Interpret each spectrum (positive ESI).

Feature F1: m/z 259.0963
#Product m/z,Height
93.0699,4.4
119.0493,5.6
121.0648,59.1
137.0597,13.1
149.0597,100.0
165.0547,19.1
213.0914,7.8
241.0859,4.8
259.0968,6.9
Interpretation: [M+H]+ of C15H14O4: O-Desmethylangolensin, CC(C(=O)c1ccc(O)cc1O)c1ccc(O)cc1. Observed at 4.4 min.
Chance of each structure for C15H14O4 [M+H]+: O-Desmethylangolensin, CC(C(=O)c1ccc(O)cc1O)c1ccc(O)cc1, p=0.96; other, p=0.04
Peaks: 259.0968 precursor; 241.0859 C15H13O3+ loss of H2O; 213.0914 C14H13O2+ loss of CH2O2; 165.0547 C9H9O3+ loss of C6H6O; 149.0597 C9H9O2+; 137.0597 C8H9O2+; 121.0648 C8H9O+; 119.0493 C8H7O+; 93.0699 C7H9+

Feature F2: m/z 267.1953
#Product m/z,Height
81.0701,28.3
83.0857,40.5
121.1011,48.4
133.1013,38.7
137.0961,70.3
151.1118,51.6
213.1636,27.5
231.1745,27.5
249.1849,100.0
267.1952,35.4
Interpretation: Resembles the [M+H-2H2O]+ spectrum of FA 18:2;O3 (m/z 293.2111); the precursor differs by -C2H2. That gives C16H27O3+. Treat the relationship as a lead only. Observed at 4.4 min.
Peaks: 267.1952 precursor; 249.1849 C16H25O2+ loss of H2O; 231.1745 C16H23O+ loss of 2 H2O; 213.1636 C16H21+ loss of 3 H2O; 151.1118 C10H15O+; 137.0961 C9H13O+; 133.1013 C10H13+; 121.1011 C9H13+; 83.0857 C6H11+; 81.0701 C6H9+

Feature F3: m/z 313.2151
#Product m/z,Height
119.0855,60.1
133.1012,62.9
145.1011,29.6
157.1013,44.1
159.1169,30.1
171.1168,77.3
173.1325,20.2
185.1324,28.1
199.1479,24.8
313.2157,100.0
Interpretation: Ion formula probably C21H29O2+. Observed at 4.5 min.
Peaks: 313.2157 precursor; 199.1479 C15H19+; 185.1324 C14H17+; 173.1325 C13H17+; 171.1168 C13H15+; 159.1169 C12H15+; 157.1013 C12H13+; 145.1011 C11H13+; 133.1012 C10H13+; 119.0855 C9H11+

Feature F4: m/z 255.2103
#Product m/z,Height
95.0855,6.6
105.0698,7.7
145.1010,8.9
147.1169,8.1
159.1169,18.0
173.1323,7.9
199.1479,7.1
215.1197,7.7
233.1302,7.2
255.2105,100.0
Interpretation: Composition C19H27+; not identified further. Observed at 4.5 min.
Peaks: 255.2105 precursor; 199.1479 C15H19+ loss of C4H8; 173.1323 C13H17+ loss of C6H10; 159.1169 C12H15+ loss of C7H12; 147.1169 C11H15+; 145.1010 C11H13+; 105.0698 C8H9+; 95.0855 C7H11+

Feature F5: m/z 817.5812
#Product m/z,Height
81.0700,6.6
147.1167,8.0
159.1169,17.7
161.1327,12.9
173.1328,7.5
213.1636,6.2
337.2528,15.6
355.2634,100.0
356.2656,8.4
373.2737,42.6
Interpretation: Composition C48H81O10+; not identified further. Observed at 4.5 min.
Chance of each structure for C24H40O5 [2M+H]+: Muricholic acid, CC(CCC(=O)O)C1CCC2C3C(O)C(O)C4CC(O)CCC4(C)C3CCC12C, p=0.30; other, p=0.70
Peaks: 373.2737 C24H37O3+; 355.2634 C24H35O2+; 337.2528 C24H33O+; 213.1636 C16H21+; 173.1328 C13H17+; 161.1327 C12H17+; 159.1169 C12H15+; 147.1167 C11H15+; 81.0700 C6H9+

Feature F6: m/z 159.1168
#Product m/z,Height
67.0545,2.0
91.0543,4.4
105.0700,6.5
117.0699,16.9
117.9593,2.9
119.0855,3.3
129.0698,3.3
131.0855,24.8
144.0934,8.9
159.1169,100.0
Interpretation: Composition C12H15+; not identified further. Observed at 4.5 min.
Peaks: 159.1169 precursor; 144.0934 C11H12+•; 131.0855 C10H11+ loss of C2H4; 129.0698 C10H9+ loss of C2H6; 119.0855 C9H11+ loss of C3H4; 117.0699 C9H9+ loss of C3H6; 105.0700 C8H9+ loss of C4H6; 91.0543 C7H7+ loss of C5H8; 67.0545 C5H7+ loss of C7H8

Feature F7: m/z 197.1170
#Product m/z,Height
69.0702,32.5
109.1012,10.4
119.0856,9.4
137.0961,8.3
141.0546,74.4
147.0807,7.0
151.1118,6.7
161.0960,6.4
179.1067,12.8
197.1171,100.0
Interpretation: Composition C11H17O3+; not identified further. Observed at 4.6 min.
Peaks: 197.1171 precursor; 179.1067 C11H15O2+ loss of H2O; 161.0960 C11H13O+ loss of 2 H2O; 151.1118 C10H15O+ loss of CH2O2; 147.0807 C10H11O+ loss of CH6O2; 141.0546 C7H9O3+ loss of C4H8; 137.0961 C9H13O+ loss of C2H4O2; 119.0856 C9H11+ loss of C2H6O3; 109.1012 C8H13+ loss of C3H4O3; 69.0702 C5H9+

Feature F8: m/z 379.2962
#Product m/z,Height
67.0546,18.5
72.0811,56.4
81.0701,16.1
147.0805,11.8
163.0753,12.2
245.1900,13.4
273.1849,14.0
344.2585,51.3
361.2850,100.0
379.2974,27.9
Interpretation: C22H39N2O3+; most likely C22H38N2O3 as [M+H]+. No structure assigned. Observed at 4.6 min.
Peaks: 379.2974 precursor; 361.2850 C22H37N2O2+ loss of H2O; 344.2585 C22H34NO2+ loss of H2O + NH3; 245.1900 C17H25O+; 163.0753 C10H11O2+; 147.0805 C10H11O+; 81.0701 C6H9+; 72.0811 C4H10N+; 67.0546 C5H7+

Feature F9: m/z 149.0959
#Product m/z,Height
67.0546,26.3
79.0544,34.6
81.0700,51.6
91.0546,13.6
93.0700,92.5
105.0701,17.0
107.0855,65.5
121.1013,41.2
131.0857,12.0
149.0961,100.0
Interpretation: Composition C10H13O+; not identified further. Observed at 4.6 min.
Peaks: 149.0961 precursor; 131.0857 C10H11+ loss of H2O; 121.1013 C9H13+ loss of CO; 107.0855 C8H11+ loss of C2H2O; 105.0701 C8H9+ loss of C2H4O; 93.0700 C7H9+ loss of C3H4O; 91.0546 C7H7+ loss of C3H6O; 81.0700 C6H9+ loss of C4H4O; 79.0544 C6H7+ loss of C4H6O; 67.0546 C5H7+ loss of C5H6O

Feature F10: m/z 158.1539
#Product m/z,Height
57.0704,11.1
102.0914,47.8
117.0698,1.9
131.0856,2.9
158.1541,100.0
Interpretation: C9H20NO+; most likely C9H19NO as [M+H]+. No structure assigned. Observed at 4.6 min.
Peaks: 158.1541 precursor; 102.0914 C5H12NO+ loss of C4H8; 57.0704 C4H9+

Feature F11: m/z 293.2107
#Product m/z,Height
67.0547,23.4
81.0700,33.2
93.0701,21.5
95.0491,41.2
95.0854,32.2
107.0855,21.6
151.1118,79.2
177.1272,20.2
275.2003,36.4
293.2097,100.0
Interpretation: Composition C18H29O3+; not identified further. Observed at 4.6 min.
Peaks: 293.2097 precursor; 275.2003 C18H27O2+ loss of H2O; 177.1272 C12H17O+; 151.1118 C10H15O+; 107.0855 C8H11+; 95.0854 C7H11+; 95.0491 C6H7O+; 93.0701 C7H9+; 81.0700 C6H9+; 67.0547 C5H7+

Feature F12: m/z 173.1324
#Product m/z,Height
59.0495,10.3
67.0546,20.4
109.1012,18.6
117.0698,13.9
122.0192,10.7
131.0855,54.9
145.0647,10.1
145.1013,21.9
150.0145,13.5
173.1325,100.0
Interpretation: Composition C13H17+; not identified further. Observed at 4.6 min.
Peaks: 173.1325 precursor; 145.1013 C11H13+ loss of C2H4; 131.0855 C10H11+ loss of C3H6; 117.0698 C9H9+ loss of C4H8; 109.1012 C8H13+ loss of C5H4; 67.0546 C5H7+

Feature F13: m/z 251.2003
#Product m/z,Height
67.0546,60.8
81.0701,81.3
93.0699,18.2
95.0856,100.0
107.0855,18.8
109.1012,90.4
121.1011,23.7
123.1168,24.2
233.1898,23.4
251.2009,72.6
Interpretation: Composition C16H27O2+; not identified further. Class: Fatty Acyls. Observed at 4.7 min.
Peaks: 251.2009 precursor; 233.1898 C16H25O+ loss of H2O; 123.1168 C9H15+; 121.1011 C9H13+; 109.1012 C8H13+; 107.0855 C8H11+; 95.0856 C7H11+; 93.0699 C7H9+; 81.0701 C6H9+; 67.0546 C5H7+

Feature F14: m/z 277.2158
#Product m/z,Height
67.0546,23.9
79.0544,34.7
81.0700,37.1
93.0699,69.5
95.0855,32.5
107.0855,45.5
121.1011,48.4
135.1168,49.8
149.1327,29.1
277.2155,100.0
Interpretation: Composition C18H29O2+; not identified further. Observed at 4.7 min.
Peaks: 277.2155 precursor; 149.1327 C11H17+; 135.1168 C10H15+; 121.1011 C9H13+; 107.0855 C8H11+; 95.0855 C7H11+; 93.0699 C7H9+; 81.0700 C6H9+; 79.0544 C6H7+; 67.0546 C5H7+

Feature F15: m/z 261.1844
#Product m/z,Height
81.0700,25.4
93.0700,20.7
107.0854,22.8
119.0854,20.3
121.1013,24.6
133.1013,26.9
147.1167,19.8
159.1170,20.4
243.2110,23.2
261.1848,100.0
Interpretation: Composition C17H25O2+; not identified further. Observed at 4.7 min.
Peaks: 261.1848 precursor; 159.1170 C12H15+; 147.1167 C11H15+; 133.1013 C10H13+; 121.1013 C9H13+; 119.0854 C9H11+; 107.0854 C8H11+; 93.0700 C7H9+; 81.0700 C6H9+

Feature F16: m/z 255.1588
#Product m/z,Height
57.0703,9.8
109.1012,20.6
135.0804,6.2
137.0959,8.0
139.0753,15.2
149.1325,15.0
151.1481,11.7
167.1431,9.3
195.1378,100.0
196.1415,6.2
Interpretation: C14H23O4+; most likely C14H22O4 as [M+H]+. No structure assigned. Observed at 4.8 min.
Peaks: 195.1378 C12H19O2+ loss of C2H4O2; 167.1431 C11H19O+ loss of C3H4O3; 151.1481 C11H19+; 149.1325 C11H17+; 139.0753 C8H11O2+; 137.0959 C9H13O+; 135.0804 C9H11O+; 109.1012 C8H13+; 57.0703 C4H9+

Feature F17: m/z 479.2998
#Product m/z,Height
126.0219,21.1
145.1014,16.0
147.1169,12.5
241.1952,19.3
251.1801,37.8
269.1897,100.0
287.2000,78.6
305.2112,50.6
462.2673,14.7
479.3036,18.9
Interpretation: C27H43O7+; most likely C27H42O7 as [M+H]+. No structure assigned. Observed at 4.8 min.
Peaks: 479.3036 precursor; 305.2112 C19H29O3+; 287.2000 C19H27O2+; 269.1897 C19H25O+; 251.1801 C19H23+; 241.1952 C18H25+; 147.1169 C11H15+; 145.1014 C11H13+

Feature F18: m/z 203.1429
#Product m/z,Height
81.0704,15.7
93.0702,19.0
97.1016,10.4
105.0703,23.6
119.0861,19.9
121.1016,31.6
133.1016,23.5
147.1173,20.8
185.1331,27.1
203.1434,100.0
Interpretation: Composition C14H19O+; not identified further. Observed at 4.9 min.
Peaks: 203.1434 precursor; 185.1331 C14H17+ loss of H2O; 147.1173 C11H15+ loss of C3H4O; 133.1016 C10H13+ loss of C4H6O; 121.1016 C9H13+ loss of C5H6O; 119.0861 C9H11+ loss of C5H8O; 105.0703 C8H9+ loss of C6H10O; 97.1016 C7H13+; 93.0702 C7H9+; 81.0704 C6H9+

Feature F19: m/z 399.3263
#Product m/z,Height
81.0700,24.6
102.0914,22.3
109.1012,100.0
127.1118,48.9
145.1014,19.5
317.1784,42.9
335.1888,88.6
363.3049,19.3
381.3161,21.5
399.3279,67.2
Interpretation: Composition C27H43O2+; not identified further. Observed at 4.9 min.
Chance of each structure: CC(CCC1OC1(C)C)C1CCC2C3=CC=C4CC(O)CCC4(C)C3CCC21C as [M+H]+, p=0.06; CC(C)CCC(O)C(C)(O)C1CCC2C3=CC=C4CC(O)CCC4(C)C3CCC21C as [M+H-H2O]+, p=0.05; other, p=0.89
Peaks: 399.3279 precursor; 381.3161 C27H41O+ loss of H2O; 363.3049 C27H39+ loss of 2 H2O; 145.1014 C11H13+; 127.1118 C8H15O+; 109.1012 C8H13+; 81.0700 C6H9+

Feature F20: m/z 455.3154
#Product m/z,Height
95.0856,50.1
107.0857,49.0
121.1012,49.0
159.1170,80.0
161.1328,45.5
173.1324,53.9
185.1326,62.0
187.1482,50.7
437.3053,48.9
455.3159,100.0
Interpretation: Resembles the [M+H-H2O]+ spectrum of Asiatic Acid (CC1CCC2(C(=O)O)CCC3(C)C(=CCC4C5(C)CC(O)C(O)C(C)(CO)C5CCC43C)C2C1C, m/z 471.3469); the precursor differs by -CH4. That gives C29H43O4+. The link is tentative. Observed at 4.9 min.
Peaks: 455.3159 precursor; 437.3053 C29H41O3+ loss of H2O; 187.1482 C14H19+; 185.1326 C14H17+; 173.1324 C13H17+; 161.1328 C12H17+; 159.1170 C12H15+; 121.1012 C9H13+; 107.0857 C8H11+; 95.0856 C7H11+

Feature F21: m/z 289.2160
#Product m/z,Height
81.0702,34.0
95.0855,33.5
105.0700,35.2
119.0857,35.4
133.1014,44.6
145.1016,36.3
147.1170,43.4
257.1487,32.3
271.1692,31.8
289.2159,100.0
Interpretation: Composition C19H29O2+; not identified further. Observed at 5.0 min.
Peaks: 289.2159 precursor; 147.1170 C11H15+; 145.1016 C11H13+; 133.1014 C10H13+; 119.0857 C9H11+; 105.0700 C8H9+; 95.0855 C7H11+; 81.0702 C6H9+

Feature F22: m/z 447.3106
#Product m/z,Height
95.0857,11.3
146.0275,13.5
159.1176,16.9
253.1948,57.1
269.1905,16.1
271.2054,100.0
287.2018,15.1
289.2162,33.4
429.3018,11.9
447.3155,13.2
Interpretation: Composition C27H43O5+; not identified further. Observed at 5.0 min.
Peaks: 447.3155 precursor; 429.3018 C27H41O4+ loss of H2O; 289.2162 C19H29O2+; 287.2018 C19H27O2+; 271.2054 C19H27O+; 269.1905 C19H25O+; 253.1948 C19H25+; 159.1176 C12H15+; 95.0857 C7H11+

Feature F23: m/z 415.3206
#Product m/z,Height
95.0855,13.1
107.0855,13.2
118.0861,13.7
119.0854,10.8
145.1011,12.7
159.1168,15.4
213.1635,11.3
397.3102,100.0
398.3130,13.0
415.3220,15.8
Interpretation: Composition C27H43O3+; not identified further. Observed at 5.0 min.
Peaks: 415.3220 precursor; 397.3102 C27H41O2+ loss of H2O; 213.1635 C16H21+; 159.1168 C12H15+; 145.1011 C11H13+; 119.0854 C9H11+; 107.0855 C8H11+; 95.0855 C7H11+

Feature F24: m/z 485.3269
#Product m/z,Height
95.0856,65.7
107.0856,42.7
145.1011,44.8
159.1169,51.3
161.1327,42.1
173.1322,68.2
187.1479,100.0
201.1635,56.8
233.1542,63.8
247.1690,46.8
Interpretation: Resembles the [M+H-H2O]+ spectrum of Asiatic Acid (CC1CCC2(C(=O)O)CCC3(C)C(=CCC4C5(C)CC(O)C(O)C(C)(CO)C5CCC43C)C2C1C, m/z 471.3469); the precursor differs by +O -H2. That gives C30H45O5+. Likely change: CH2 oxidized to a carbonyl. The link is tentative. Observed at 5.0 min.
Peaks: 247.1690 C16H23O2+; 233.1542 C15H21O2+; 201.1635 C15H21+; 187.1479 C14H19+; 173.1322 C13H17+; 161.1327 C12H17+; 159.1169 C12H15+; 145.1011 C11H13+; 107.0856 C8H11+; 95.0856 C7H11+

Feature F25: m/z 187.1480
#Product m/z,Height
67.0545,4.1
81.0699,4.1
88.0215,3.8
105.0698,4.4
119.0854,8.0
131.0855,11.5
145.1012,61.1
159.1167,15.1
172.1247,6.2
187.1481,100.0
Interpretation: Composition C14H19+; not identified further. Observed at 5.0 min.
Peaks: 187.1481 precursor; 172.1247 C13H16+•; 159.1167 C12H15+ loss of C2H4; 145.1012 C11H13+ loss of C3H6; 131.0855 C10H11+ loss of C4H8; 119.0854 C9H11+ loss of C5H8; 105.0698 C8H9+ loss of C6H10; 81.0699 C6H9+; 67.0545 C5H7+

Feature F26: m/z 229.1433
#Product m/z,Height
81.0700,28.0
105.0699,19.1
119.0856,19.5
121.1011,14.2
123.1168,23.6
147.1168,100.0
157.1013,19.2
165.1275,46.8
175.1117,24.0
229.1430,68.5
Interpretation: FA 12:2;O2, C12H20O4, [M+H]+ (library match). Observed at 5.0 min.
Peaks: 229.1430 precursor; 175.1117 C12H15O+ loss of 3 H2O; 165.1275 C11H17O+ loss of CH2O2 + H2O; 157.1013 C12H13+ loss of H8O4; 147.1168 C11H15+ loss of CH6O4; 123.1168 C9H15+; 121.1011 C9H13+; 119.0856 C9H11+; 105.0699 C8H9+; 81.0700 C6H9+

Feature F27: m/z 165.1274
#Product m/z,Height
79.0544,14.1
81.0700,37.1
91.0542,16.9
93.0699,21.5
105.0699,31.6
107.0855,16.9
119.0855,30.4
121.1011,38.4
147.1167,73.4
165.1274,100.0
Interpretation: Composition C11H17O+; not identified further. Possibly formed in the source. May be an in-source fragment of F26. Observed at 5.0 min.
Peaks: 165.1274 precursor; 147.1167 C11H15+ loss of H2O; 121.1011 C9H13+ loss of C2H4O; 119.0855 C9H11+ loss of C2H6O; 107.0855 C8H11+ loss of C3H6O; 105.0699 C8H9+ loss of C3H8O; 93.0699 C7H9+ loss of C4H8O; 91.0542 C7H7+ loss of C4H10O; 81.0700 C6H9+ loss of C5H8O; 79.0544 C6H7+ loss of C5H10O

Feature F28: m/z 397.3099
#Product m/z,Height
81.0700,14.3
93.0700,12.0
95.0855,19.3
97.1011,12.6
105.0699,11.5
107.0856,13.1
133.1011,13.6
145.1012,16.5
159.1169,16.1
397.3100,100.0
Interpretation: Composition C27H41O2+; not identified further. Observed at 5.0 min.
Chance of each structure: 3beta,7alpha-Dihydroxy-5-cholestenoate, CC(CCCC(C)C1CCC2C3C(O)C=C4CC(O)CCC4(C)C3CCC12C)C(=O)O as [M+H-2H2O]+, p=0.22; CC(CCCC(C)C1CCC2C3C=CC4=CC(O)CCC4(C)C3CCC12C)C(=O)O as [M+H-H2O]+, p=0.04; 3beta,4beta-dihydroxycholest-5-en-26-oate, CC(CCCC(C)C1CCC2C3CC=C4C(O)C(O)CCC4(C)C3CCC12C)C(=O)O as [M+H-2H2O]+, p=0.04; other, p=0.70
Peaks: 397.3100 precursor; 159.1169 C12H15+; 145.1012 C11H13+; 133.1011 C10H13+; 107.0856 C8H11+; 105.0699 C8H9+; 97.1011 C7H13+; 95.0855 C7H11+; 93.0700 C7H9+; 81.0700 C6H9+

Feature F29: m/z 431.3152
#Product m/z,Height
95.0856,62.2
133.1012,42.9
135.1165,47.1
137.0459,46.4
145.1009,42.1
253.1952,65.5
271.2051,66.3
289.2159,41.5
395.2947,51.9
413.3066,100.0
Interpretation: Composition C27H43O4+; not identified further. Observed at 5.0 min.
Peaks: 413.3066 C27H41O3+ loss of H2O; 395.2947 C27H39O2+ loss of 2 H2O; 289.2159 C19H29O2+; 271.2051 C19H27O+; 253.1952 C19H25+; 145.1009 C11H13+; 135.1165 C10H15+; 133.1012 C10H13+; 95.0856 C7H11+

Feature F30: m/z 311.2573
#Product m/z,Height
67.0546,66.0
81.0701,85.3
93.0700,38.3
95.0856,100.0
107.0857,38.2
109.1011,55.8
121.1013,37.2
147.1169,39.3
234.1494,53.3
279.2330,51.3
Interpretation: Composition C19H35O3+; not identified further. Observed at 5.1 min.
Peaks: 279.2330 C18H31O2+ loss of CH4O; 147.1169 C11H15+; 121.1013 C9H13+; 109.1011 C8H13+; 107.0857 C8H11+; 95.0856 C7H11+; 93.0700 C7H9+; 81.0701 C6H9+; 67.0546 C5H7+

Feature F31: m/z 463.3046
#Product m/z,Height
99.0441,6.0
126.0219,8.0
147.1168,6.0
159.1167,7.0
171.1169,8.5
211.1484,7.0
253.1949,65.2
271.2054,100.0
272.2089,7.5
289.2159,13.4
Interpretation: C27H43O6+; most likely C27H42O6 as [M+H]+. No structure assigned. Observed at 5.1 min.
Peaks: 289.2159 C19H29O2+; 271.2054 C19H27O+; 253.1949 C19H25+; 211.1484 C16H19+; 171.1169 C13H15+; 159.1167 C12H15+; 147.1168 C11H15+; 99.0441 C5H7O2+

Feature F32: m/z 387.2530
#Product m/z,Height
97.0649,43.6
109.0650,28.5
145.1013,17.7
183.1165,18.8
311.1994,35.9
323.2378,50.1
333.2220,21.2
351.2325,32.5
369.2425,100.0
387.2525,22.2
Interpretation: Composition C24H35O4+; not identified further. Observed at 5.1 min.
Peaks: 387.2525 precursor; 369.2425 C24H33O3+ loss of H2O; 351.2325 C24H31O2+ loss of 2 H2O; 333.2220 C24H29O+ loss of 3 H2O; 323.2378 C23H31O+ loss of CH2O2 + H2O; 311.1994 C21H27O2+ loss of C3H8O2; 183.1165 C14H15+; 145.1013 C11H13+; 109.0650 C7H9O+; 97.0649 C6H9O+

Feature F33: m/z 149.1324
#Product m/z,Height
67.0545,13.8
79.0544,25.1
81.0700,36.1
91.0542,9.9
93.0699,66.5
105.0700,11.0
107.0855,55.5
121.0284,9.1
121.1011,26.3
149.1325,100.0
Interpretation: Composition C11H17+; not identified further. Observed at 5.1 min.
Peaks: 149.1325 precursor; 121.1011 C9H13+ loss of C2H4; 107.0855 C8H11+ loss of C3H6; 105.0700 C8H9+ loss of C3H8; 93.0699 C7H9+ loss of C4H8; 91.0542 C7H7+ loss of C4H10; 81.0700 C6H9+ loss of C5H8; 79.0544 C6H7+ loss of C5H10; 67.0545 C5H7+ loss of C6H10

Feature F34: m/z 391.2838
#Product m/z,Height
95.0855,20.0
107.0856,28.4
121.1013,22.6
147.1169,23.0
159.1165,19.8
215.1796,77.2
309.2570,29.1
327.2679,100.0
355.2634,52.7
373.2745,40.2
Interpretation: C24H38O4, seen as [M+H]+. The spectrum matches 12-Ketolithocholic acid, CC(CCC(=O)O)C1CCC2C3CCC4CC(O)CCC4(C)C3CC(=O)C12C (MSI level 2). Observed at 5.1 min.
Peaks: 373.2745 C24H37O3+ loss of H2O; 355.2634 C24H35O2+ loss of 2 H2O; 327.2679 C23H35O+ loss of CH2O2 + H2O; 309.2570 C23H33+ loss of CH6O4; 215.1796 C16H23+; 159.1165 C12H15+; 147.1169 C11H15+; 121.1013 C9H13+; 107.0856 C8H11+; 95.0855 C7H11+

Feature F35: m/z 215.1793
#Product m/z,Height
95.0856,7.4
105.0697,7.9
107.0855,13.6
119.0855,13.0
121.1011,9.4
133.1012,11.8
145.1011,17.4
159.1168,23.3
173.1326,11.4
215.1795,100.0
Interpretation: Composition C16H23+; not identified further. Observed at 5.1 min.
Peaks: 215.1795 precursor; 173.1326 C13H17+ loss of C3H6; 159.1168 C12H15+ loss of C4H8; 145.1011 C11H13+ loss of C5H10; 133.1012 C10H13+ loss of C6H10; 121.1011 C9H13+ loss of C7H10; 119.0855 C9H11+ loss of C7H12; 107.0855 C8H11+; 105.0697 C8H9+; 95.0856 C7H11+

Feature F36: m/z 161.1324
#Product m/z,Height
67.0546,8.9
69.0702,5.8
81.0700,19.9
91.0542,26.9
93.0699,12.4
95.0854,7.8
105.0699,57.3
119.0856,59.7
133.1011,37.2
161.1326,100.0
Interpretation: Composition C12H17+; not identified further. Observed at 5.1 min.
Peaks: 161.1326 precursor; 133.1011 C10H13+ loss of C2H4; 119.0856 C9H11+ loss of C3H6; 105.0699 C8H9+ loss of C4H8; 95.0854 C7H11+ loss of C5H6; 93.0699 C7H9+ loss of C5H8; 91.0542 C7H7+ loss of C5H10; 81.0700 C6H9+ loss of C6H8; 69.0702 C5H9+ loss of C7H8; 67.0546 C5H7+ loss of C7H10

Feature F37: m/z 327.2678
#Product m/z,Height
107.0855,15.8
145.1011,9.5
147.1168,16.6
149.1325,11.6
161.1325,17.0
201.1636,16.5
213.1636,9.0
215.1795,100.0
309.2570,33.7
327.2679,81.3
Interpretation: Composition C23H35O+; not identified further. Observed at 5.1 min.
Peaks: 327.2679 precursor; 309.2570 C23H33+ loss of H2O; 215.1795 C16H23+; 213.1636 C16H21+; 201.1636 C15H21+; 161.1325 C12H17+; 149.1325 C11H17+; 147.1168 C11H15+; 145.1011 C11H13+; 107.0855 C8H11+

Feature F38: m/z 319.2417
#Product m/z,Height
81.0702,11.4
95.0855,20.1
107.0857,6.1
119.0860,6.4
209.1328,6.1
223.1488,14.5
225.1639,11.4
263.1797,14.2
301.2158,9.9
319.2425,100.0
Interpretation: Composition C24H31+; not identified further. Observed at 5.1 min.
Peaks: 319.2425 precursor; 263.1797 C20H23+ loss of C4H8; 225.1639 C17H21+ loss of C7H10; 223.1488 C17H19+ loss of C7H12; 209.1328 C16H17+; 119.0860 C9H11+; 107.0857 C8H11+; 95.0855 C7H11+; 81.0702 C6H9+

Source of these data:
Sample origin: Mus musculus
Acquired on: Q Exactive
Sample: treatment: MV; extract: methanol-water (1:1); time: necropsy; latitude and longitude as deposited: 42.06 N, 87.67 W; method: C18 reverse phase, positive mode, Q Exactive; sleep: sleep deprivation; material: stool; strain: C57BL/6N
Dataset: ONR Primary - Stool
Accession: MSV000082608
